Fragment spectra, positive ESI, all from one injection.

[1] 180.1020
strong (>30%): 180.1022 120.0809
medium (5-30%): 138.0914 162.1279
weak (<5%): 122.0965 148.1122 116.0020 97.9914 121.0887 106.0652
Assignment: Composition C10H14NO2+; not identified further. (p = 1.00). Retention time: 2.2 min.
Peaks: m/z 120.0809 C8H10N+ (C2H4O2 lost) | m/z 122.0965 C8H12N+ (C2H2O2 lost) | m/z 138.0914 C8H12NO+ (C2H2O lost) | m/z 180.1022 C10H14NO2+ precursor

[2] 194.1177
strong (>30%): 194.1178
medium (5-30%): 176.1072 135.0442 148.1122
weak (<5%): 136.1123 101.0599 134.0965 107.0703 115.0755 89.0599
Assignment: Ion C11H16NO2+, likely [M+H]+ of C11H15NO2; structure open. (p = 0.87). Retention time: 2.3 min.
Peaks: m/z 101.0599 C5H9O2+ (C6H7N lost) | m/z 115.0755 C6H11O2+ (C5H5N lost) | m/z 134.0965 C9H12N+ (C2H4O2 lost) | m/z 135.0442 C8H7O2+ (C3H9N lost) | m/z 136.1123 C9H14N+ (C2H2O2 lost) | m/z 148.1122 C10H14N+ (CH2O2 lost) | m/z 176.1072 C11H14NO+ (H2O lost) | m/z 194.1178 C11H16NO2+ precursor

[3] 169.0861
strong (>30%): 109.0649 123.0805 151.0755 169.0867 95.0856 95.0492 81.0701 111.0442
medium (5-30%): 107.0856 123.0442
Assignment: Composition C9H13O3+; not identified further. (p = 1.00). Retention time: 2.3 min.
Peaks: m/z 81.0701 C6H9+ (C3H4O3 lost) | m/z 95.0492 C6H7O+ (C3H6O2 lost) | m/z 95.0856 C7H11+ (C2H2O3 lost) | m/z 107.0856 C8H11+ (CH2O3 lost) | m/z 109.0649 C7H9O+ (C2H4O2 lost) | m/z 111.0442 C6H7O2+ (C3H6O lost) | m/z 123.0442 C7H7O2+ (C2H6O lost) | m/z 151.0755 C9H11O2+ (H2O lost) | m/z 169.0867 C9H13O3+ precursor
Chance of each structure for C9H12O3 [M+H]+: 3-methyl-2-(3-oxobutyl)-2H-furan-5-one, CC(=O)CCC1OC(=O)C=C1C: 16% | Epoxyoxophorone, CC1(C)CC(=O)C2OC2(C)C1=O: 4% | 2-(3-oxobutyl)cyclopentane-1,3-dione, CC(=O)CCC1C(=O)CCC1=O: 3% | CC(=O)CCC1=C(C)COC1=O (in silico): 3% | other: 74%

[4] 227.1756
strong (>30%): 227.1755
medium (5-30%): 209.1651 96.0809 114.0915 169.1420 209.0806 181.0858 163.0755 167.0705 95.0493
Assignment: Composition C12H23N2O2+; not identified further. (p = 1.00). Retention time: 2.4 min.
Peaks: m/z 95.0493 C6H7O+ | m/z 96.0809 C6H10N+ | m/z 114.0915 C6H12NO+ | m/z 209.1651 C12H21N2O+ (H2O lost) | m/z 227.1755 C12H23N2O2+ precursor

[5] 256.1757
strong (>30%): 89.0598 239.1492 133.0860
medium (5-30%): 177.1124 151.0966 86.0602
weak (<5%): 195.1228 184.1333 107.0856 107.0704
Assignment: Best structure, with high confidence: pentaethylene glycol, OCCOCCOCCOCCOCCO (C10H22O6, [M+NH4]+). Class: Organooxygen compounds. (p = 0.91). Retention time: 2.4 min.
Peaks: m/z 89.0598 C4H9O2+ | m/z 151.0966 C6H15O4+ | m/z 177.1124 C8H17O4+ (C2H9NO2 lost) | m/z 195.1228 C8H19O5+ (C2H7NO lost) | m/z 239.1492 C10H23O6+ (NH3 lost)
Chance of each structure for C10H22O6 [M+NH4]+: pentaethylene glycol, OCCOCCOCCOCCOCCO: 91% | other: 9%

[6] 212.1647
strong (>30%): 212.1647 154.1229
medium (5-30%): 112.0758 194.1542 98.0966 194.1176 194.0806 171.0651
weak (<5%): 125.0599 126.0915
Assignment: Composition C12H22NO2+; not identified further. (p = 0.98). Retention time: 2.4 min.
Peaks: m/z 98.0966 C6H12N+ | m/z 112.0758 C6H10NO+ | m/z 125.0599 C7H9O2+ (C5H13N lost) | m/z 126.0915 C7H12NO+ (C5H10O lost) | m/z 154.1229 C9H16NO+ (C3H6O lost) | m/z 194.1542 C12H20NO+ (H2O lost) | m/z 212.1647 C12H22NO2+ precursor

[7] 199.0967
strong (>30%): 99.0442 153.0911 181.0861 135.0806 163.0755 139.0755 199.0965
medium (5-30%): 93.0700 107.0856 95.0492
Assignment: Ion C10H15O4+, likely [M+H]+ of C10H14O4; structure open. (p = 0.82). Retention time: 2.5 min.
Peaks: m/z 93.0700 C7H9+ | m/z 95.0492 C6H7O+ | m/z 99.0442 C5H7O2+ | m/z 107.0856 C8H11+ (C2H4O4 lost) | m/z 135.0806 C9H11O+ (CH2O2 + H2O lost) | m/z 139.0755 C8H11O2+ (C2H4O2 lost) | m/z 153.0911 C9H13O2+ (CH2O2 lost) | m/z 163.0755 C10H11O2+ (2 H2O lost) | m/z 181.0861 C10H13O3+ (H2O lost) | m/z 199.0965 C10H15O4+ precursor
Chance of each structure for C10H14O4 [M+H]+: 1-(2-methyl-5-oxooxolan-2-yl)pentane-1,4-dione, CC(=O)CCC(=O)C1(C)CCC(=O)O1: 20% | other: 80%

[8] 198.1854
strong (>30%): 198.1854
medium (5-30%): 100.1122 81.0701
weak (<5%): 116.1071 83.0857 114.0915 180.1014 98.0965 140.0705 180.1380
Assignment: Ion C12H24NO+, likely [M+H]+ of C12H23NO; structure open. (p = 0.91). Retention time: 2.5 min.
Peaks: m/z 81.0701 C6H9+ | m/z 83.0857 C6H11+ | m/z 98.0965 C6H12N+ | m/z 100.1122 C6H14N+ (C6H10O lost) | m/z 114.0915 C6H12NO+ (C6H12 lost) | m/z 116.1071 C6H14NO+ (C6H10 lost) | m/z 198.1854 C12H24NO+ precursor

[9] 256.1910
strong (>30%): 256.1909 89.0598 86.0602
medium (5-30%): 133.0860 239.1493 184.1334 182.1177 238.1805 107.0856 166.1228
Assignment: Ion formula probably C14H26NO3+. (p = 0.65). Retention time: 2.5 min.
Peaks: m/z 86.0602 C4H8NO+ | m/z 107.0856 C8H11+ | m/z 166.1228 C10H16NO+ (C4H10O2 lost) | m/z 182.1177 C10H16NO2+ (C4H10O lost) | m/z 184.1334 C10H18NO2+ (C4H8O lost) | m/z 238.1805 C14H24NO2+ (H2O lost) | m/z 256.1909 C14H26NO3+ precursor

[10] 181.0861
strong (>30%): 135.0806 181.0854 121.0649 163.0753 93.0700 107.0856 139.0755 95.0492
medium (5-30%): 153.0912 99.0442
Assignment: Composition C10H13O3+; not identified further. May be an in-source fragment. (p = 1.00). Retention time: 2.6 min.
Peaks: m/z 93.0700 C7H9+ (C3H4O3 lost) | m/z 95.0492 C6H7O+ (C4H6O2 lost) | m/z 99.0442 C5H7O2+ (C5H6O lost) | m/z 107.0856 C8H11+ (C2H2O3 lost) | m/z 121.0649 C8H9O+ (C2H4O2 lost) | m/z 135.0806 C9H11O+ (CH2O2 lost) | m/z 139.0755 C8H11O2+ (C2H2O lost) | m/z 153.0912 C9H13O2+ (CO lost) | m/z 163.0753 C10H11O2+ (H2O lost) | m/z 181.0854 C10H13O3+ precursor

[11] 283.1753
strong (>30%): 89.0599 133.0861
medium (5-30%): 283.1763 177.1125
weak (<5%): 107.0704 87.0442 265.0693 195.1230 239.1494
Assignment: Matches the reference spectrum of Hexaethylene glycol. Formula C12H26O7, ion [M+H]+, structure C(COCCOCCOCCO)OCCOCCO. Compound class: Organooxygen compounds. Retention time: 2.7 min.
Peaks: m/z 87.0442 C4H7O2+ | m/z 89.0599 C4H9O2+ | m/z 177.1125 C8H17O4+ | m/z 195.1230 C8H19O5+ (C4H8O2 lost) | m/z 239.1494 C10H23O6+ (C2H4O lost) | m/z 283.1763 C12H27O7+ precursor

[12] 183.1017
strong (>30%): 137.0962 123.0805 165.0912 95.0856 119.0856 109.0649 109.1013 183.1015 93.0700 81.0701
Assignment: Composition C10H15O3+; not identified further. (p = 1.00). Retention time: 2.9 min.
Peaks: m/z 81.0701 C6H9+ | m/z 93.0700 C7H9+ (C3H6O3 lost) | m/z 95.0856 C7H11+ (C3H4O3 lost) | m/z 109.0649 C7H9O+ (C3H6O2 lost) | m/z 109.1013 C8H13+ (C2H2O3 lost) | m/z 119.0856 C9H11+ (CH2O2 + H2O lost) | m/z 137.0962 C9H13O+ (CH2O2 lost) | m/z 165.0912 C10H13O2+ (H2O lost) | m/z 183.1015 C10H15O3+ precursor

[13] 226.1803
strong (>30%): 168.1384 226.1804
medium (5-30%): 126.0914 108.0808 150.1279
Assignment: Ion C13H24NO2+, likely [M+H]+ of C13H23NO2; structure open. (p = 0.95). Retention time: 2.9 min.
Peaks: m/z 108.0808 C7H10N+ | m/z 126.0914 C7H12NO+ | m/z 150.1279 C10H16N+ (C3H8O2 lost) | m/z 168.1384 C10H18NO+ (C3H6O lost) | m/z 226.1804 C13H24NO2+ precursor

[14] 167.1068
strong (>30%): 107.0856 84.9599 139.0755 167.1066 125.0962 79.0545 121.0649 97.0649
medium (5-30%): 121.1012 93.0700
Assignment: Composition C10H15O2+; not identified further. (p = 1.00). Retention time: 3.0 min.
Peaks: m/z 79.0545 C6H7+ (C4H8O2 lost) | m/z 93.0700 C7H9+ (C3H6O2 lost) | m/z 97.0649 C6H9O+ (C4H6O lost) | m/z 107.0856 C8H11+ (C2H4O2 lost) | m/z 121.0649 C8H9O+ (C2H6O lost) | m/z 125.0962 C8H13O+ (C2H2O lost) | m/z 139.0755 C8H11O2+ (C2H4 lost) | m/z 167.1066 C10H15O2+ precursor

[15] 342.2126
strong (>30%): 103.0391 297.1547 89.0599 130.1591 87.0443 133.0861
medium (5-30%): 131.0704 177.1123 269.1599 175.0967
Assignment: Composition C14H32NO8+; not identified further. (p = 0.98). Retention time: 3.0 min.
Peaks: m/z 87.0443 C4H7O2+ | m/z 89.0599 C4H9O2+ | m/z 103.0391 C4H7O3+ | m/z 131.0704 C6H11O3+ | m/z 175.0967 C8H15O4+ | m/z 177.1123 C8H17O4+ | m/z 269.1599 C11H25O7+ (C3H7NO lost) | m/z 297.1547 C12H25O8+ (C2H7N lost)

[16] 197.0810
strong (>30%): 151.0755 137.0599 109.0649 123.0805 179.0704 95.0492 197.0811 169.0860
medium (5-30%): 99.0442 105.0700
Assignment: Composition C10H13O4+; not identified further. (p = 1.00). Retention time: 3.0 min.
Peaks: m/z 95.0492 C6H7O+ | m/z 99.0442 C5H7O2+ (C5H6O2 lost) | m/z 105.0700 C8H9+ (C2H4O4 lost) | m/z 109.0649 C7H9O+ (C3H4O3 lost) | m/z 137.0599 C8H9O2+ (C2H4O2 lost) | m/z 151.0755 C9H11O2+ (CH2O2 lost) | m/z 169.0860 C9H13O3+ (CO lost) | m/z 179.0704 C10H11O3+ (H2O lost) | m/z 197.0811 C10H13O4+ precursor

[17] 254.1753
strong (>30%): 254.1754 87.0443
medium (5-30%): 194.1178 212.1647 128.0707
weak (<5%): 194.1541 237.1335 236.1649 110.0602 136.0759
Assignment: Ion C14H24NO3+, likely [M+H]+ of C14H23NO3; structure open. (p = 0.72). Retention time: 3.1 min.
Peaks: m/z 87.0443 C4H7O2+ | m/z 110.0602 C6H8NO+ | m/z 128.0707 C6H10NO2+ | m/z 194.1178 C11H16NO2+ (C3H8O lost) | m/z 194.1541 C12H20NO+ (C2H4O2 lost) | m/z 212.1647 C12H22NO2+ (C2H2O lost) | m/z 236.1649 C14H22NO2+ (H2O lost) | m/z 254.1754 C14H24NO3+ precursor

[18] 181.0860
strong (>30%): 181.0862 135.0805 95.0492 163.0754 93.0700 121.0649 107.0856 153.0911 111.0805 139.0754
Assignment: Composition C10H13O3+; not identified further. (p = 1.00). Retention time: 3.2 min.
Peaks: m/z 93.0700 C7H9+ (C3H4O3 lost) | m/z 95.0492 C6H7O+ (C4H6O2 lost) | m/z 107.0856 C8H11+ (C2H2O3 lost) | m/z 111.0805 C7H11O+ (C3H2O2 lost) | m/z 121.0649 C8H9O+ (C2H4O2 lost) | m/z 135.0805 C9H11O+ (CH2O2 lost) | m/z 139.0754 C8H11O2+ (C2H2O lost) | m/z 153.0911 C9H13O2+ (CO lost) | m/z 163.0754 C10H11O2+ (H2O lost) | m/z 181.0862 C10H13O3+ precursor

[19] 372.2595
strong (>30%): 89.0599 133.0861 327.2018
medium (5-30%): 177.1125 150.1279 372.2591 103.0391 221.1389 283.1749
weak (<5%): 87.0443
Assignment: Ion C16H38NO8+, likely [M+NH4]+ of C16H34O8; structure open. Class: Organooxygen compounds. (p = 0.94). Retention time: 3.2 min.
Peaks: m/z 87.0443 C4H7O2+ | m/z 89.0599 C4H9O2+ | m/z 103.0391 C4H7O3+ | m/z 150.1279 C10H16N+ | m/z 177.1125 C8H17O4+ | m/z 283.1749 C12H27O7+ (C4H11NO lost) | m/z 327.2018 C14H31O8+ (C2H7N lost) | m/z 372.2591 C16H38NO8+ precursor
Chance of each structure for C16H34O8 [M+NH4]+: CCOCCOCCOCCOCCOCCOCCOCCO: 20% | other: 80%

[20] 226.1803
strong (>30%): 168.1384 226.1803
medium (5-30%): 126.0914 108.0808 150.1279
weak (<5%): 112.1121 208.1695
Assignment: Ion C13H24NO2+, likely [M+H]+ of C13H23NO2; structure open. (p = 0.95). Retention time: 3.2 min.
Peaks: m/z 108.0808 C7H10N+ | m/z 112.1121 C7H14N+ | m/z 126.0914 C7H12NO+ | m/z 150.1279 C10H16N+ (C3H8O2 lost) | m/z 168.1384 C10H18NO+ (C3H6O lost) | m/z 226.1803 C13H24NO2+ precursor

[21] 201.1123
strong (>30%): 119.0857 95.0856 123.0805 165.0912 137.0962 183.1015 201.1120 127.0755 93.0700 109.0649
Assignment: Composition C10H17O4+; not identified further. (p = 0.99). Retention time: 3.2 min.
Peaks: m/z 93.0700 C7H9+ | m/z 95.0856 C7H11+ | m/z 109.0649 C7H9O+ (C3H8O3 lost) | m/z 119.0857 C9H11+ (CH6O4 lost) | m/z 127.0755 C7H11O2+ (C3H6O2 lost) | m/z 137.0962 C9H13O+ (CH2O2 + H2O lost) | m/z 165.0912 C10H13O2+ (2 H2O lost) | m/z 183.1015 C10H15O3+ (H2O lost) | m/z 201.1120 C10H17O4+ precursor

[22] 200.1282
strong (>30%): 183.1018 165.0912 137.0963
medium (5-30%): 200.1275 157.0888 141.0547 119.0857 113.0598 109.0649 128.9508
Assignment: Ion C10H18NO3+, likely [M+NH4]+ of C10H14O3; structure open. (p = 0.93). Retention time: 3.2 min.
Peaks: m/z 109.0649 C7H9O+ (C3H9NO2 lost) | m/z 113.0598 C6H9O2+ (C4H9NO lost) | m/z 119.0857 C9H11+ (CH7NO3 lost) | m/z 137.0963 C9H13O+ (CH5NO2 lost) | m/z 141.0547 C7H9O3+ (C3H9N lost) | m/z 165.0912 C10H13O2+ (H2O + NH3 lost) | m/z 183.1018 C10H15O3+ (NH3 lost) | m/z 200.1275 C10H18NO3+ precursor

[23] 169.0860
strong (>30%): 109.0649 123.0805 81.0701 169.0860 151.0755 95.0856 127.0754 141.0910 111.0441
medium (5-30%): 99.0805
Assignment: Composition C9H13O3+; not identified further. (p = 1.00). Retention time: 3.3 min.
Peaks: m/z 81.0701 C6H9+ (C3H4O3 lost) | m/z 95.0856 C7H11+ (C2H2O3 lost) | m/z 99.0805 C6H11O+ (C3H2O2 lost) | m/z 109.0649 C7H9O+ (C2H4O2 lost) | m/z 111.0441 C6H7O2+ (C3H6O lost) | m/z 127.0754 C7H11O2+ (C2H2O lost) | m/z 141.0910 C8H13O2+ (CO lost) | m/z 151.0755 C9H11O2+ (H2O lost) | m/z 169.0860 C9H13O3+ precursor
Chance of each structure for C9H12O3 [M+H]+: 3-methyl-2-(3-oxobutyl)-2H-furan-5-one, CC(=O)CCC1OC(=O)C=C1C: 16% | Epoxyoxophorone, CC1(C)CC(=O)C2OC2(C)C1=O: 4% | 2-(3-oxobutyl)cyclopentane-1,3-dione, CC(=O)CCC1C(=O)CCC1=O: 3% | CC(=O)CCC1=C(C)COC1=O (in silico): 3% | other: 74%

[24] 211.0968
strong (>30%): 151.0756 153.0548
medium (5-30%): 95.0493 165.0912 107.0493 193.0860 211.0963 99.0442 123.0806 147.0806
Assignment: Composition C11H15O4+; not identified further. (p = 1.00). Retention time: 3.3 min.
Peaks: m/z 95.0493 C6H7O+ | m/z 99.0442 C5H7O2+ | m/z 107.0493 C7H7O+ | m/z 147.0806 C10H11O+ (CH2O2 + H2O lost) | m/z 151.0756 C9H11O2+ (C2H4O2 lost) | m/z 153.0548 C8H9O3+ (C3H6O lost) | m/z 165.0912 C10H13O2+ (CH2O2 lost) | m/z 193.0860 C11H13O3+ (H2O lost) | m/z 211.0963 C11H15O4+ precursor
Chance of each structure for C11H14O4 [M+H]+: 3-[5-(3-oxobutyl)furan-2-yl]propanoic acid, CC(=O)CCc1ccc(CCC(=O)O)o1: 12% | other: 88%

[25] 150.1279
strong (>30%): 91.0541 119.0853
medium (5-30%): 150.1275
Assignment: Composition C10H16N+; not identified further. Class: Benzene and substituted derivatives. (p = 1.00). Retention time: 3.3 min.
Peaks: m/z 91.0541 C7H7+ (C3H9N lost) | m/z 119.0853 C9H11+ (CH5N lost) | m/z 150.1275 C10H16N+ precursor

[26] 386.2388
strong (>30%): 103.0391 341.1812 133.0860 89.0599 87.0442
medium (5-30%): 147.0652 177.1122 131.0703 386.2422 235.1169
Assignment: Ion C16H36NO9+, likely [M+NH4]+ of C16H32O9; structure open. (p = 0.96). Retention time: 3.4 min.
Peaks: m/z 87.0442 C4H7O2+ | m/z 89.0599 C4H9O2+ | m/z 103.0391 C4H7O3+ | m/z 131.0703 C6H11O3+ | m/z 147.0652 C6H11O4+ | m/z 177.1122 C8H17O4+ | m/z 341.1812 C14H29O9+ (C2H7N lost) | m/z 386.2422 C16H36NO9+ precursor
Chance of each structure for C16H32O9 [M+NH4]+: CCOC(=O)COCCOCCOCCOCCOCCOCCO: 14% | other: 86%

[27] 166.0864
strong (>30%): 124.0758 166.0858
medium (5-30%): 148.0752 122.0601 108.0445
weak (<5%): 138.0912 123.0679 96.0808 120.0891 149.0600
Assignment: Composition C9H12NO2+; not identified further. (p = 0.99). Retention time: 3.4 min.
Peaks: m/z 108.0445 C6H6NO+ (C3H6O lost) | m/z 122.0601 C7H8NO+ (C2H4O lost) | m/z 124.0758 C7H10NO+ (C2H2O lost) | m/z 138.0912 C8H12NO+ (CO lost) | m/z 148.0752 C9H10NO+ (H2O lost) | m/z 166.0858 C9H12NO2+ precursor

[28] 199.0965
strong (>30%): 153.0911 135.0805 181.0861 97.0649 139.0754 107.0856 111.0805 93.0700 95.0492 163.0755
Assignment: Ion C10H15O4+, likely [M+H]+ of C10H14O4; structure open. (p = 0.83). Retention time: 3.4 min.
Peaks: m/z 93.0700 C7H9+ | m/z 95.0492 C6H7O+ | m/z 97.0649 C6H9O+ | m/z 107.0856 C8H11+ (C2H4O4 lost) | m/z 111.0805 C7H11O+ (C3H4O3 lost) | m/z 135.0805 C9H11O+ (CH2O2 + H2O lost) | m/z 139.0754 C8H11O2+ (C2H4O2 lost) | m/z 153.0911 C9H13O2+ (CH2O2 lost) | m/z 163.0755 C10H11O2+ (2 H2O lost) | m/z 181.0861 C10H13O3+ (H2O lost)

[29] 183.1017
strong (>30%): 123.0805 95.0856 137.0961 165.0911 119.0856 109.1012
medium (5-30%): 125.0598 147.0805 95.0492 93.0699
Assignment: Composition C10H15O3+; not identified further. (p = 1.00). Retention time: 3.5 min.
Peaks: m/z 93.0699 C7H9+ (C3H6O3 lost) | m/z 95.0492 C6H7O+ (C4H8O2 lost) | m/z 95.0856 C7H11+ (C3H4O3 lost) | m/z 109.1012 C8H13+ (C2H2O3 lost) | m/z 119.0856 C9H11+ (CH2O2 + H2O lost) | m/z 125.0598 C7H9O2+ (C3H6O lost) | m/z 137.0961 C9H13O+ (CH2O2 lost) | m/z 147.0805 C10H11O+ (2 H2O lost) | m/z 165.0911 C10H13O2+ (H2O lost)

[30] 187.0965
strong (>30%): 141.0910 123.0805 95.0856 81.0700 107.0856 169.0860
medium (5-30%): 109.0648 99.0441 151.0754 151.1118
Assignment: Ion C9H15O4+, likely [M+H]+ of C9H14O4; structure open. (p = 0.86). Retention time: 3.5 min.
Peaks: m/z 81.0700 C6H9+ | m/z 95.0856 C7H11+ (C2H4O4 lost) | m/z 99.0441 C5H7O2+ (C4H8O2 lost) | m/z 107.0856 C8H11+ (CH4O4 lost) | m/z 109.0648 C7H9O+ (C2H6O3 lost) | m/z 141.0910 C8H13O2+ (CH2O2 lost) | m/z 151.0754 C9H11O2+ (2 H2O lost) | m/z 169.0860 C9H13O3+ (H2O lost)

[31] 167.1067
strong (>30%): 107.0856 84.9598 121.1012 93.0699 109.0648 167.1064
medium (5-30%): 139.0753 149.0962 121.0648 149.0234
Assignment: Composition C10H15O2+; not identified further. (p = 1.00). Retention time: 3.5 min.
Peaks: m/z 93.0699 C7H9+ (C3H6O2 lost) | m/z 107.0856 C8H11+ (C2H4O2 lost) | m/z 109.0648 C7H9O+ (C3H6O lost) | m/z 121.0648 C8H9O+ (C2H6O lost) | m/z 139.0753 C8H11O2+ (C2H4 lost) | m/z 149.0962 C10H13O+ (H2O lost) | m/z 167.1064 C10H15O2+ precursor

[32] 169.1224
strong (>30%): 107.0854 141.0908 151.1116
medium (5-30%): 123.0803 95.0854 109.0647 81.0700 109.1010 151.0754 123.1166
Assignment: Ion C10H17O2+, likely [M+H]+ of C10H16O2; structure open. (p = 0.96). Retention time: 3.5 min.
Peaks: m/z 81.0700 C6H9+ (C4H8O2 lost) | m/z 95.0854 C7H11+ (C3H6O2 lost) | m/z 107.0854 C8H11+ (C2H6O2 lost) | m/z 109.0647 C7H9O+ (C3H8O lost) | m/z 109.1010 C8H13+ (C2H4O2 lost) | m/z 123.1166 C9H15+ (CH2O2 lost) | m/z 141.0908 C8H13O2+ (C2H4 lost) | m/z 151.1116 C10H15O+ (H2O lost)

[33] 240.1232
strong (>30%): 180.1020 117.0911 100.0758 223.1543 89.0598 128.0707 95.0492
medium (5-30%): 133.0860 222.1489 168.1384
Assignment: Ion C12H18NO4+, likely [M+H]+ of C12H17NO4; structure open. (p = 0.84). Retention time: 3.5 min.
Peaks: m/z 89.0598 C4H9O2+ | m/z 95.0492 C6H7O+ | m/z 100.0758 C5H10NO+ | m/z 117.0911 C6H13O2+ | m/z 128.0707 C6H10NO2+ | m/z 168.1384 C10H18NO+ (C2O3 lost) | m/z 180.1020 C10H14NO2+ (C2H4O2 lost)

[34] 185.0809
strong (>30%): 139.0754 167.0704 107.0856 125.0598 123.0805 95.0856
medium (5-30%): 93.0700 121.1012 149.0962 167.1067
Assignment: Composition C9H13O4+; not identified further. (p = 1.00). Retention time: 3.6 min.
Peaks: m/z 93.0700 C7H9+ (C2H4O4 lost) | m/z 95.0856 C7H11+ (C2H2O4 lost) | m/z 107.0856 C8H11+ (CH2O4 lost) | m/z 125.0598 C7H9O2+ (C2H4O2 lost) | m/z 139.0754 C8H11O2+ (CH2O2 lost) | m/z 167.0704 C9H11O3+ (H2O lost)

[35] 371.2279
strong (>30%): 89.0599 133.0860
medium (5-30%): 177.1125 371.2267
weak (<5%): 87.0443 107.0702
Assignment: Composition C16H35O9+; not identified further. (p = 0.99). Retention time: 3.6 min.
Peaks: m/z 89.0599 C4H9O2+ | m/z 177.1125 C8H17O4+ | m/z 371.2267 C16H35O9+ precursor

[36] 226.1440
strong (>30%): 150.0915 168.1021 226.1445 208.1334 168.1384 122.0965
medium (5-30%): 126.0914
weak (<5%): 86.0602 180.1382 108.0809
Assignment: Ion C12H20NO3+, likely [M+H]+ of C12H19NO3; structure open. (p = 0.86). Retention time: 3.6 min.
Peaks: m/z 86.0602 C4H8NO+ | m/z 122.0965 C8H12N+ | m/z 126.0914 C7H12NO+ | m/z 150.0915 C9H12NO+ (C3H8O2 lost) | m/z 168.1021 C9H14NO2+ (C3H6O lost) | m/z 168.1384 C10H18NO+ (C2H2O2 lost) | m/z 208.1334 C12H18NO2+ (H2O lost) | m/z 226.1445 C12H20NO3+ precursor

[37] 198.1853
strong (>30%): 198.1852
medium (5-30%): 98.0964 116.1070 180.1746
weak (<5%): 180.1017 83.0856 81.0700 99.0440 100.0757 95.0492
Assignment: Ion C12H24NO+, likely [M+H]+ of C12H23NO; structure open. Class: Organooxygen compounds. (p = 0.99). Retention time: 3.6 min.
Peaks: m/z 81.0700 C6H9+ | m/z 83.0856 C6H11+ | m/z 95.0492 C6H7O+ | m/z 98.0964 C6H12N+ | m/z 100.0757 C5H10NO+ (C7H14 lost) | m/z 116.1070 C6H14NO+ (C6H10 lost) | m/z 180.1746 C12H22N+ (H2O lost) | m/z 198.1852 C12H24NO+ precursor
Chance of each structure for C12H23NO [M+H]+: 2-(cyclohexylamino)cyclohexan-1-ol, OC1CCCCC1NC1CCCCC1: 45% | other: 55%

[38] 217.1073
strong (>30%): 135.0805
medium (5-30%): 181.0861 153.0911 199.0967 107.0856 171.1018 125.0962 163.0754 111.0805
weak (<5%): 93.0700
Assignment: Ion C10H17O5+, likely [M+H]+ of C10H16O5; structure open. (p = 0.97). Retention time: 3.7 min.
Peaks: m/z 93.0700 C7H9+ | m/z 107.0856 C8H11+ | m/z 111.0805 C7H11O+ | m/z 125.0962 C8H13O+ (C2H4O4 lost) | m/z 135.0805 C9H11O+ (CH6O4 lost) | m/z 153.0911 C9H13O2+ (CH2O2 + H2O lost) | m/z 163.0754 C10H11O2+ (3 H2O lost) | m/z 171.1018 C9H15O3+ (CH2O2 lost) | m/z 181.0861 C10H13O3+ (2 H2O lost) | m/z 199.0967 C10H15O4+ (H2O lost)

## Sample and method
Source given for the study: environmental samples
Mass spectrometer: Q Exactive
Preparation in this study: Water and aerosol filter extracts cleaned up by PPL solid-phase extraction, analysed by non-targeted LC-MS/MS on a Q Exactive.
Sample metadata: material: aerosol filter extract
Project: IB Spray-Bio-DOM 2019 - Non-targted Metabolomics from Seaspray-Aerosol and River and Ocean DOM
